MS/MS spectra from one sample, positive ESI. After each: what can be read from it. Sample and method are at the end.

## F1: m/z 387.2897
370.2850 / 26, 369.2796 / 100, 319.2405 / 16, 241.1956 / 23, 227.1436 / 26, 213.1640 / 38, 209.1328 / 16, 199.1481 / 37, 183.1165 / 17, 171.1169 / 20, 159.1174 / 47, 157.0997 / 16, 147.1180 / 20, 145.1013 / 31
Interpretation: [M+H-2H2O]+ of C25H42O5: Cholic Acid, Methyl Ester, COC(=O)CCC(C)C1CCC2C3C(O)CC4CC(O)CCC4(C)C3CC(O)C12C, or an isomer much like it. Class: Steroids and steroid derivatives. RT = 1.9 min.
Possible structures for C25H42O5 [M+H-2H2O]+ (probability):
Cholic Acid, Methyl Ester, COC(=O)CCC(C)C1CCC2C3C(O)CC4CC(O)CCC4(C)C3CC(O)C12C, p=0.44
other, p=0.56
Peak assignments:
m/z 369.2796 C25H37O2+ (loss of H2O)
m/z 319.2405 C24H31+ (loss of CH8O3)
m/z 241.1956 C18H25+
m/z 227.1436 C16H19O+
m/z 213.1640 C16H21+
m/z 209.1328 C16H17+
m/z 199.1481 C15H19+
m/z 183.1165 C14H15+
m/z 171.1169 C13H15+
m/z 159.1174 C12H15+
m/z 145.1013 C11H13+

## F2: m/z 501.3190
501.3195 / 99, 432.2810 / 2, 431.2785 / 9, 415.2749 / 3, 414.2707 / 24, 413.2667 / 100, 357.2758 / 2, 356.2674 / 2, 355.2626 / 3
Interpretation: Likely formula C28H46O6 ([M+Na]+, ion C28H46NaO6+). Class: Steroids and steroid derivatives. RT = 2.4 min.
Possible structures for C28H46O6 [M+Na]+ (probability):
CCCC(=O)OC1CCC2(C)C(C1)CC(O)C1C2CC(O)C2(C)C(C(C)CCC(=O)O)CCC12 (in silico), p=0.07
CC(CCC(=O)OCC=CCO)C1CCC2C3C(O)CC4CC(O)CCC4(C)C3CC(O)C12C, p=0.06
other, p=0.87
Peak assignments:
m/z 501.3195 C28H46NaO6+ precursor
m/z 431.2785 C26H39O5+ (loss of C2H7NaO)

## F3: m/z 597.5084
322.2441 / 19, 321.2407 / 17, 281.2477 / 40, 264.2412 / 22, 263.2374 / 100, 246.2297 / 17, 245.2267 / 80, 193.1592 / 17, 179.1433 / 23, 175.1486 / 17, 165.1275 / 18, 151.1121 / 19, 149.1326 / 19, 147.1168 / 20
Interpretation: Level 3: related to *OC(CC=CCCCCCCCC(=O)O)CCCCCC with * = one 18:1 acyl chain, with +H2O2 (+34.0055 Da). That gives C36H68O6 ([M+H]+). The formula is firmer than the structure. RT = 2.8 min.
Peak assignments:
m/z 263.2374 C18H31O+
m/z 245.2267 C18H29+
m/z 193.1592 C13H21O+
m/z 179.1433 C12H19O+
m/z 175.1486 C13H19+
m/z 165.1275 C11H17O+
m/z 151.1121 C10H15O+
m/z 149.1326 C11H17+
m/z 147.1168 C11H15+

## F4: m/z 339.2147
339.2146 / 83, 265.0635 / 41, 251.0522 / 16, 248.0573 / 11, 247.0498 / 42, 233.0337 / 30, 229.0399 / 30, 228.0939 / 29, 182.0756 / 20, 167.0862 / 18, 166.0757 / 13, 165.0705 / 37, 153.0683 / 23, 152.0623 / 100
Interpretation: Unknown. RT = 2.9 min

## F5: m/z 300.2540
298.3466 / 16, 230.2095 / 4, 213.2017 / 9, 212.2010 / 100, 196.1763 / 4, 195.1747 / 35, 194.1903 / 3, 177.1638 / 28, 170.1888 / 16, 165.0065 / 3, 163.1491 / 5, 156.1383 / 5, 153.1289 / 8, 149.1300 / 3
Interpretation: Composition C17H34NO3+; not identified further. RT = 3.1 min.
Peak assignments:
m/z 212.2010 C13H26NO+ (loss of C4H8O2)
m/z 195.1747 C13H23O+
m/z 156.1383 C9H18NO+

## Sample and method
Mass spectrometer: maXis
Method: LC-MS/MS, maXis Q-ToF, positive mode
Run type: standard
Material: synthetic acyl ester mixture with fatty acid C4:0
Title: Synthetic mixtures of acyl esters
Accession: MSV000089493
